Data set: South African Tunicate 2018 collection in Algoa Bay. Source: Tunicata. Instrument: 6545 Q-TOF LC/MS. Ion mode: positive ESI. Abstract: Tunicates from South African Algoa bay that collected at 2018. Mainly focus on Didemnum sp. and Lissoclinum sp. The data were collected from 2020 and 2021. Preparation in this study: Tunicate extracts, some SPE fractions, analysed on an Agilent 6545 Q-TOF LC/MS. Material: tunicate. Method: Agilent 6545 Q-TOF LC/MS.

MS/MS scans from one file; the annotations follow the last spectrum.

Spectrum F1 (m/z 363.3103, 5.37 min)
363.3075 <227> [C20H43O5+ precursor] / 195.1225 <803> [C8H19O5+] / 177.1121 <82> / 158.9641 <88> / 151.0962 <99> [C6H15O4+] / 133.0858 <521> / 107.0702 <82> [C4H11O3+] / 90.9767 <135> /
89.0597 <999>
Spectrum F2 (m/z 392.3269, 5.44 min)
392.3271 <999> [C23H42N3O2+ precursor] / 374.3166 <97> [C23H40N3O+ (loss of H2O)] / 360.3007 <970> [C22H38N3O+ (loss of CH4O)] / 346.3213 <207> [C22H40N3+ (loss of CH2O2)] / 332.3053 <47> [C21H38N3+ (loss of C2H4O2)] / 114.0661 <222> [C4H8N3O+] / 95.0854 <61> [C7H11+] / 81.0700 <55> [C6H9+]
Spectrum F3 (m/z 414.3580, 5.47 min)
414.3551 <567> [C24H48NO4+ precursor] / 397.3310 <562> [C24H45O4+ (loss of NH3)] / 355.2838 <77> [C21H39O4+ (loss of C3H9N)] / 291.2312 <42> / 271.1537 <760> / 247.2056 <46> / 209.1168 <86> [C12H17O3+] / 177.1120 <45> /
165.0908 <331> [C10H13O2+] / 147.0803 <45> [C10H11O+] / 133.0857 <170> / 121.0646 <478> [C8H9O+] / 95.0490 <87> [C6H7O+] / 93.0697 <62> [C7H9+] / 89.0596 <349> / 85.1012 <53> [C6H13+] /
85.0284 <999> [C4H5O2+]
Spectrum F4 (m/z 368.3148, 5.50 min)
368.3163 <194> [C22H42NO3+ precursor] / 350.3031 <84> / 307.2625 <52> [C20H35O2+ (loss of C2H7NO)] / 277.0859 <280> / 193.0640 <114> / 114.0658 <107> / 106.0862 <999> [C4H12NO2+] / 88.0757 <445> [C4H10NO+] /
81.0702 <45> [C6H9+]
Spectrum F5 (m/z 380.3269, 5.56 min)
380.3266 <728> [C22H42N3O2+ precursor] / 348.3008 <999> [C21H38N3O+ (loss of CH4O)] / 334.2849 <84> [C20H36N3O+ (loss of C2H6O)] / 277.2636 <58> [C18H33N2+] / 114.0661 <251> [C4H8N3O+] / 95.0855 <56> [C7H11+] / 81.0700 <44> [C6H9+]
Spectrum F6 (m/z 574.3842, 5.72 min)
574.3840 <241> [C28H58NNaO7P+ precursor] / 515.3099 <618> [C25H49NaO7P+ (loss of C3H9N)] / 369.3363 <104> [C23H45O3+] / 146.9815 <149> [C2H5NaO4P+] / 104.1069 <999> [C5H14NO+] / 86.0964 <134> [C5H12N+]
Spectrum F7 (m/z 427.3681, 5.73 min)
410.3413 <999> [C28H44NO+ (loss of NH3)] / 398.3413 <193> [C27H44NO+ (loss of CH3N)] / 186.0911 <67> [C12H12NO+] / 160.0755 <165> [C10H10NO+]
Spectrum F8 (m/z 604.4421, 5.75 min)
604.4387 <73> [C32H62NO9+ precursor] / 587.4129 <199> [C32H59O9+ (loss of NH3)] / 447.2578 <135> / 349.2725 <54> / 305.2470 <394> [C20H33O2+] / 261.2209 <282> [C18H29O+] / 209.1170 <62> [C12H17O3+] / 191.1070 <51> [C12H15O2+] /
177.1121 <207> / 165.0908 <219> [C10H13O2+] / 149.0958 <45> [C10H13O+] / 147.0800 <98> [C10H11O+] / 135.0806 <40> [C9H11O+] / 133.0857 <703> / 131.0703 <62> [C6H11O3+] / 121.0646 <254> [C8H9O+] /
89.0597 <999> / 87.0439 <122> [C4H7O2+] / 85.1012 <303> [C6H13+]
Spectrum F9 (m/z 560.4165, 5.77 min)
543.3885 <261> [C30H55O8+ (loss of NH3)] / 403.2326 <251> [C20H35O8+] / 349.2744 <68> / 315.1802 <48> [C16H27O6+] / 305.2472 <341> [C20H33O2+] / 261.2210 <280> [C18H29O+] / 221.1380 <44> / 209.1171 <124> [C12H17O3+] /
191.1065 <44> [C12H15O2+] / 177.1120 <204> / 165.0909 <304> [C10H13O2+] / 149.0961 <45> [C10H13O+] / 147.0803 <106> [C10H11O+] / 135.0800 <42> [C9H11O+] / 133.0858 <654> / 121.0646 <373> [C8H9O+] /
93.0697 <61> [C7H9+] / 89.0597 <999> / 87.0440 <101> [C4H7O2+] / 85.1012 <289> [C6H13+]
Spectrum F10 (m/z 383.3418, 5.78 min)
366.3153 <999> [C26H40N+ (loss of NH3)] / 354.3153 <237> [C25H40N+ (loss of CH3N)] / 184.1119 <50> [C13H14N+] / 170.0962 <75> [C12H12N+] / 144.0806 <228> [C10H10N+]
Spectrum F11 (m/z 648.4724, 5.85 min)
648.4767 <55> / 631.4420 <140> [C34H63O10+ (loss of NH3)] / 589.3499 <244> / 491.2841 <64> [C24H43O10+] / 465.3537 <112> / 353.3050 <62> [C22H41O3+] / 349.2746 <61> [C22H37O3+] / 305.2468 <499> [C20H33O2+] /
270.3142 <69> [C18H40N+] / 261.2214 <241> [C18H29O+] / 209.1168 <52> [C12H17O3+] / 191.1059 <42> [C12H15O2+] / 184.0731 <276> [C9H12O4+•] / 177.1121 <203> / 165.0903 <173> [C10H13O2+] / 149.0963 <86> [C10H13O+] /
147.0805 <140> [C10H11O+] / 133.0858 <769> / 131.0700 <73> [C6H11O3+] / 121.0646 <213> [C8H9O+] / 119.0854 <41> [C9H11+] / 89.0597 <999> / 87.0440 <179> [C4H7O2+] / 86.0964 <93> /
85.1012 <298> [C6H13+]
Spectrum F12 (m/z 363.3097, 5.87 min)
195.1224 <200> [C8H19O5+] / 177.1118 <63> / 158.9639 <67> / 151.0962 <54> [C6H15O4+] / 133.0857 <357> / 107.0702 <68> [C4H11O3+] / 90.9766 <128> / 89.0597 <999> /
85.1012 <168> [C6H13+]
Spectrum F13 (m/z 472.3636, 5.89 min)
455.3354 <259> [C26H47O6+ (loss of NH3)] / 315.1800 <999> [C16H27O6+] / 305.2473 <168> / 261.2210 <129> / 227.1271 <55> [C12H19O4+] / 209.1171 <209> [C12H17O3+] / 177.1122 <94> / 165.0909 <415> [C10H13O2+] /
147.0803 <72> [C10H11O+] / 133.0858 <511> / 121.0647 <556> [C8H9O+] / 93.0698 <66> [C7H9+] / 89.0597 <623> / 85.1013 <225> [C6H13+]
Spectrum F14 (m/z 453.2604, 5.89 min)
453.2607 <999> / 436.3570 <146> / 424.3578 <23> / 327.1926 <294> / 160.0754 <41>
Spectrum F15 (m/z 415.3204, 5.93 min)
415.3201 <999> [C27H43O3+ precursor] / 397.3099 <57> [C27H41O2+ (loss of H2O)] / 379.2977 <32> [C27H39O+ (loss of 2 H2O)] / 373.3098 <49> [C25H41O2+ (loss of C2H2O)] / 369.3158 <15> [C26H41O+ (loss of CH2O2)] / 289.2159 <205> [C19H29O2+] / 285.1851 <22> [C19H25O2+] / 275.1638 <107> [C17H23O3+] /
263.1634 <13> [C16H23O3+] / 261.1846 <32> [C17H25O2+] / 247.1692 <18> [C16H23O2+] / 247.1329 <34> [C15H19O3+] / 239.1796 <12> [C18H23+] / 207.9883 <29> / 201.1265 <14> [C14H17O+] / 191.1060 <13> [C12H15O2+] /
173.0964 <19> [C12H13O+] / 145.1010 <14> [C11H13+] / 133.1010 <12> [C10H13+] / 121.0648 <35> [C8H9O+] / 119.0855 <15> [C9H11+] / 107.0854 <21> [C8H11+] / 97.1010 <14> [C7H13+] / 95.0854 <18> [C7H11+] /
93.0698 <18> [C7H9+] / 89.0595 <14> / 83.0857 <26> [C6H11+] / 81.0698 <13> [C6H9+]
Spectrum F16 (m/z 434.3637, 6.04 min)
434.3634 <275> [C27H48NO3+ precursor] / 417.3351 <124> [C27H45O3+ (loss of NH3)] / 399.3257 <999> [C27H43O2+ (loss of H2O + NH3)] / 381.3152 <535> [C27H41O+ (loss of 2 H2O + NH3)] / 363.3049 <214> [C27H39+ (loss of H9NO3)] / 353.3205 <161> [C26H41+ (loss of CH7NO3)] / 287.1999 <261> / 273.2215 <254> [C19H29O+] /
269.1896 <369> / 251.1796 <120> / 245.2263 <195> [C18H29+] / 227.1429 <127> [C16H19O+] / 219.2110 <292> [C16H27+] / 201.1629 <117> [C15H21+] / 161.0959 <273> [C11H13O+] / 159.1167 <129> [C12H15+] /
149.1329 <112> [C11H17+] / 135.1170 <133> [C10H15+] / 133.1013 <263> [C10H13+] / 133.0646 <270> [C9H9O+] / 121.1010 <190> [C9H13+] / 119.0855 <125> [C9H11+] / 109.1013 <129> [C8H13+] / 107.0854 <326> [C8H11+] /
95.0856 <346> [C7H11+] / 93.0700 <116> [C7H9+] / 83.0856 <151> [C6H11+] / 81.0700 <175> [C6H9+]
Spectrum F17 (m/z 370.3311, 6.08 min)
370.3312 <161> [C22H44NO3+ precursor] / 309.2787 <135> [C20H37O2+ (loss of C2H7NO)] / 106.0862 <999> [C4H12NO2+] / 88.0757 <442> [C4H10NO+]
Spectrum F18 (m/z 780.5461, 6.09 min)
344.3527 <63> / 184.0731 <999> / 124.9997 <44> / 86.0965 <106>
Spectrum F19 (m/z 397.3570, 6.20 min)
380.3310 <999> [C27H42N+ (loss of NH3)] / 368.3308 <227> [C26H42N+ (loss of CH3N)] / 287.2005 <74> / 184.1117 <46> [C13H14N+] / 170.0965 <87> [C12H12N+] / 144.0807 <229> [C10H10N+]
Spectrum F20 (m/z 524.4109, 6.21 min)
524.4080 <224> [C27H59NO6P+ precursor] / 483.3473 <108> / 184.0732 <145> [C5H15NO4P+] / 124.9998 <63> [C2H6O4P+] / 104.1069 <999> [C5H14NO+] / 86.0965 <100> [C5H12N+]

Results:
F1 (363.3103): C20H43O5+; most likely C20H42O5 as [M+H]+. No structure assigned. Likely class: Organooxygen compounds. (p = 0.98).
Chance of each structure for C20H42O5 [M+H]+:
  3,6,9,12-Tetraoxatetracosan-1-ol, CCCCCCCCCCCCOCCOCCOCCOCCO (30%)
  2-[2-[2-[2-(3-methylundecoxy)ethoxy]ethoxy]ethoxy]ethanol, CCCCCCCCC(C)CCOCCOCCOCCOCCO (3%)
  2-[2-[2-(2-dodecan-2-yloxyethoxy)ethoxy]ethoxy]ethanol, CCCCCCCCCCC(C)OCCOCCOCCOCCO (3%)
  none of these (64%)
F2 (392.3269): Level 4: C23H41N3O2 | [M+H]+.
F3 (414.3580): Level 3: CAR 17:0 | C24H47NO4 | [M+H]+.
F4 (368.3148): Lipid FA 18:2 amide of diethanolamine (C22H41NO3, [M+H]+); chains and positions are not fixed. (p = 0.94)
F5 (380.3269): Ion formula C22H42N3O2+; adduct and structure open. (p = 0.96)
F6 (574.3842): C28H58NNaO7P+; most likely C28H58NO7P as [M+Na]+. No structure assigned.
F7 (427.3681): C28H47N2O+; most likely C28H46N2O as [M+H]+. No structure assigned. (p = 0.88).
Chance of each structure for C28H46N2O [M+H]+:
  CCCCCCCCCCCCCCCCCC1NCCc2c1[nH]c1ccc(O)cc21 (in silico) (17%)
  none of these (83%)
F8 (604.4421): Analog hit: Nonoxynol-9 | CCCCCCCCCc1ccc(OCCOCCOCCOCCOCCOCCOCCOCCOCCO)cc1 | [M+NH4]+ | delta -30.0106 | -CH2O. So [M+NH4]+ of C32H58O9. The scaffold is a hypothesis.
F9 (560.4165): C30H58NO8+; most likely C30H54O8 as [M+NH4]+. No structure assigned.
F10 (383.3418): C26H43N2+; most likely C26H42N2 as [M+H]+. No structure assigned. (p = 0.77).
Chance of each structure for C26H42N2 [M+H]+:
  1-pentadecyl-2,3,4,9-tetrahydro-1H-pyrido[3,4-b]indole, CCCCCCCCCCCCCCCC1NCCc2c1[nH]c1ccccc21 (50%)
  none of these (50%)
F11 (648.4724): C34H66NO10+; most likely C34H62O10 as [M+NH4]+. No structure assigned.
Chance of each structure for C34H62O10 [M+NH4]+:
  CCCCCCCCCCc1ccc(OCCOCCOCCOCCOCCOCCOCCOCCOCCO)cc1 (in silico) (16%)
  none of these (84%)
F12 (363.3097): Ion formula C20H43O5+; adduct and structure open. Likely class: Organooxygen compounds. (p = 1.00)
F13 (472.3636): C26H50NO6+; most likely C26H46O6 as [M+NH4]+. No structure assigned. Likely class: Benzene and substituted derivatives.
Chance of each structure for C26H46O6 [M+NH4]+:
  CCCCCCCC(C)(C)c1ccc(OCCOCCOCCOCCOCCO)cc1 (in silico) (7%)
  CCCCCCCCCCc1ccc(OCCOCCOCCOCCOCCO)cc1 (in silico) (6%)
  none of these (87%)
F14 (453.2604): Not annotated.
F15 (415.3204): Ion formula C27H43O3+; adduct and structure open. (p = 0.99)
F16 (434.3637): C27H48NO3+; most likely C27H44O3 as [M+NH4]+. No structure assigned.
F17 (370.3311): Lipid FA 18:1 amide of diethanolamine (C22H43NO3, [M+H]+); chains and positions are not fixed. (p = 1.00)
F18 (780.5461): Not annotated.
F19 (397.3570): Ion formula C27H45N2+; adduct and structure open.
F20 (524.4109): C27H59NO6P+; most likely C27H58NO6P as [M+H]+. No structure assigned. Likely class: Glycerophospholipids.
